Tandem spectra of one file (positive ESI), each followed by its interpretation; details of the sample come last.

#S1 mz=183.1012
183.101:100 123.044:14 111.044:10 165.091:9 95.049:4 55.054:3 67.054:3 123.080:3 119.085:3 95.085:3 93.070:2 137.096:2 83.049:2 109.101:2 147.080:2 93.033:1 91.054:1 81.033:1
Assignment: Ion formula C10H15O3+; adduct and structure open. (p = 1.00). Observed at 289 s.
Annotated peaks: 183.101 = precursor; 165.091 = C10H13O2+; 147.080 = C10H11O+; 137.096 = C9H13O+; 123.080 = C8H11O+; 123.044 = C7H7O2+; 119.085 = C9H11+; 111.044 = C6H7O2+; 109.101 = C8H13+; 95.085 = C7H11+; 95.049 = C6H7O+; 93.070 = C7H9+; 93.033 = C6H5O+; 91.054 = C7H7+; 83.049 = C5H7O+; 81.033 = C5H5O+; 67.054 = C5H7+; 55.054 = C4H7+

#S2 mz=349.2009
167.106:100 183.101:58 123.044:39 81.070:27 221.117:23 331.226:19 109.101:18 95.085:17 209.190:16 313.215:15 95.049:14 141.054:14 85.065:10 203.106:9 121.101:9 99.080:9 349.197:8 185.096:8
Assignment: Ion formula C20H29O5+; adduct and structure open. (p = 1.00). Observed at 289 s.
Annotated peaks: 349.197 = precursor; 221.117 = C13H17O3+; 209.190 = C14H25O+; 203.106 = C13H15O2+; 185.096 = C13H13O+; 183.101 = C10H15O3+; 167.106 = C10H15O2+; 141.054 = C7H9O3+; 123.044 = C7H7O2+; 121.101 = C9H13+; 109.101 = C8H13+; 99.080 = C6H11O+; 95.085 = C7H11+; 95.049 = C6H7O+; 85.065 = C5H9O+; 81.070 = C6H9+

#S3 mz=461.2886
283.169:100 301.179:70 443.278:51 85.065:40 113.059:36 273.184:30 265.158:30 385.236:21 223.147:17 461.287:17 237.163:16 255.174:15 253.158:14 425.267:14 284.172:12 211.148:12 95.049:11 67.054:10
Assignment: Ion formula C27H41O6+; adduct and structure open. (p = 1.00). Observed at 290 s.
Annotated peaks: 461.287 = precursor; 443.278 = C27H39O5+; 425.267 = C27H37O4+; 385.236 = C24H33O4+; 301.179 = C19H25O3+; 283.169 = C19H23O2+; 273.184 = C18H25O2+; 255.174 = C18H23O+; 253.158 = C18H21O+; 237.163 = C18H21+; 223.147 = C17H19+; 211.148 = C16H19+; 113.059 = C6H9O2+; 95.049 = C6H7O+; 85.065 = C5H9O+; 67.054 = C5H7+

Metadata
Species: Alternaria
Mass spectrometer: Q Exactive
Extract: ethyl acetate
Method: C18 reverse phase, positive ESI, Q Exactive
Material: fungal culture extract
Time: 3 weeks
Dataset: Chemical and Genetic Fungal Diversity
